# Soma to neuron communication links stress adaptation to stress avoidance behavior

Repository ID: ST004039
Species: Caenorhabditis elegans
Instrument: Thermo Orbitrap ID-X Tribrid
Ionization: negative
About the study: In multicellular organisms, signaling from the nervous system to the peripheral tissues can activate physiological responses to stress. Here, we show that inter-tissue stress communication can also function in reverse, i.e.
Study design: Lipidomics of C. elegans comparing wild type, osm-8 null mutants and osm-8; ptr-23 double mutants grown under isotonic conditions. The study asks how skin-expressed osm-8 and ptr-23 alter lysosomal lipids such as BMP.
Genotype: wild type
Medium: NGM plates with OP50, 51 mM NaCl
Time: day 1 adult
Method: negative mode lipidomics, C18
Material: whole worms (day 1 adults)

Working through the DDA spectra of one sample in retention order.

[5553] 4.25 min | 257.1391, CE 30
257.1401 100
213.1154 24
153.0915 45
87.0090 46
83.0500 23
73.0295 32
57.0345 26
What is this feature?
Main product ions: 153.0915 C9H13O2-, 87.0090 C3H3O3-, 83.0500 C5H7O-, 73.0295 C3H5O2-, 57.0345 C3H5O-. The ion is C13H21O5-.

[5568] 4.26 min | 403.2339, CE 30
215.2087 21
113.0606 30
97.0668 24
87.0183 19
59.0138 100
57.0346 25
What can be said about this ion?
The ion is C20H35O8-.

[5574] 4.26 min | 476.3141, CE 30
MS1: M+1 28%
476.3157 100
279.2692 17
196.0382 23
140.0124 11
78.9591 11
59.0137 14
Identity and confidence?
Main product ions: 279.2692 C19H35O-, 196.0382 C5H11NO5P-, 59.0137 C2H3O2-. The ion is C24H47NO6P-. Likely class: Glycerophospholipids.

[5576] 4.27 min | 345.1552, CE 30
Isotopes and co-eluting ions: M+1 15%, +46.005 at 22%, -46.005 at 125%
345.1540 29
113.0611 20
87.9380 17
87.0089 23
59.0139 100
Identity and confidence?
The ion is C16H25O8-.

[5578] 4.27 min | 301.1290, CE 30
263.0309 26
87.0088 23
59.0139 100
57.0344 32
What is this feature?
Main product ions: 87.0088 C3H3O3-, 59.0139 C2H3O2-, 57.0344 C3H5O-. The ion is C14H21O7-.

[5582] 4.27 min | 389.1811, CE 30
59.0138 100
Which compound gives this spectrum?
The ion is C18H29O9-.

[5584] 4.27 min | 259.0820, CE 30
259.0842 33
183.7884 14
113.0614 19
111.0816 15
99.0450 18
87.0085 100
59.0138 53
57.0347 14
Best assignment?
Assigned ions: 113.0614 C6H9O2-, 87.0085 C3H3O3-, 59.0138 C2H3O2-. The ion is C11H15O7-.

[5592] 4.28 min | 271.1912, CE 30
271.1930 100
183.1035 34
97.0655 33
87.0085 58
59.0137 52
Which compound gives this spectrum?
Assigned ions: 183.1035 C10H15O3-, 97.0655 C6H9O-, 87.0085 C3H3O3-, 59.0137 C2H3O2-. The ion is C15H27O4-.

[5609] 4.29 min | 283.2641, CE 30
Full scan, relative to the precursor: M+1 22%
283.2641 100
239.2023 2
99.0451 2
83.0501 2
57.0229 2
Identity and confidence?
Fragments: 99.0451 C5H7O2-, 83.0501 C5H7O-. The ion is C18H35O2-.
Candidates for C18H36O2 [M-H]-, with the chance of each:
  7-methyl-2-(3-methylhexyl)decanoic acid, CCCC(C)CCCCC(CCC(C)CCC)C(=O)O: 0.05
  2,14-dimethyl-hexadecanoic acid, CCC(C)CCCCCCCCCCCC(C)C(=O)O: 0.04
  other: 0.91

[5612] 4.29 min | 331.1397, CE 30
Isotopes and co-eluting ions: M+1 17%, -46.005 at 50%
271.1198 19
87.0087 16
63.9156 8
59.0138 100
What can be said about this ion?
Main product ions: 87.0087 C3H3O3-, 59.0138 C2H3O2-. The ion is C15H23O8-.

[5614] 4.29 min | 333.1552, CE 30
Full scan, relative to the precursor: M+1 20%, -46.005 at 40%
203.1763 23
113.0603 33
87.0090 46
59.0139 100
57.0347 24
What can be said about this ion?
The ion is C15H25O8-.

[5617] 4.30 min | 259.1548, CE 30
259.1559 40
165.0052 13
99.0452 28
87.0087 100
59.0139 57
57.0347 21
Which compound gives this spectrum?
Main product ions: 99.0452 C5H7O2-, 87.0087 C3H3O3-, 59.0139 C2H3O2-, 57.0347 C3H5O-. The ion is C13H23O5-.

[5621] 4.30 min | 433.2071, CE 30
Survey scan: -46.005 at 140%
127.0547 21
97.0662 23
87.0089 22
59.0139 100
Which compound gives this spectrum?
The ion is C20H33O10-.

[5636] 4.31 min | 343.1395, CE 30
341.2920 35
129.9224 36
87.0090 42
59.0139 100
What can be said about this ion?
Fragment formulas: 87.0090 C3H3O3-, 59.0139 C2H3O2-. The ion is C16H23O8-.

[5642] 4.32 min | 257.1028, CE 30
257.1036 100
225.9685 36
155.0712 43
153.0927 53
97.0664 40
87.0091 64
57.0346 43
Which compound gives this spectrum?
The ion is C12H17O6-.

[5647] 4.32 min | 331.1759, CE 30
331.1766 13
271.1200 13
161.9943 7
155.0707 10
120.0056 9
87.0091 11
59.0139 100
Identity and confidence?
Assigned ions: 155.0707 C8H11O3-, 87.0091 C3H3O3-, 59.0139 C2H3O2-. The ion is C16H27O7-.

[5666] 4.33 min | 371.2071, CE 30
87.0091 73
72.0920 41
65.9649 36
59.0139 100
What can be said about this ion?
Fragments: 87.0091 C3H3O3-, 59.0139 C2H3O2-. The ion is C19H31O7-.

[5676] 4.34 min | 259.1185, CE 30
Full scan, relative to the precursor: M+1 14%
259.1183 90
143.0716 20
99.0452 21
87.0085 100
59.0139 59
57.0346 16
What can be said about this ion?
Peaks explained: 87.0085 C3H3O3-, 59.0139 C2H3O2-. The ion is C12H19O6-.

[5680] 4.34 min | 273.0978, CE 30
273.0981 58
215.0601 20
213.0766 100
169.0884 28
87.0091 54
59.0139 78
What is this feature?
Peaks explained: 213.0766 C10H13O5-, 87.0091 C3H3O3-, 59.0139 C2H3O2-. The ion is C12H17O7-.

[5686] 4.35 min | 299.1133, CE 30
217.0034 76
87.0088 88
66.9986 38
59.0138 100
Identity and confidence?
Main product ions: 87.0088 C3H3O3-, 59.0138 C2H3O2-. The ion is C14H19O7-.
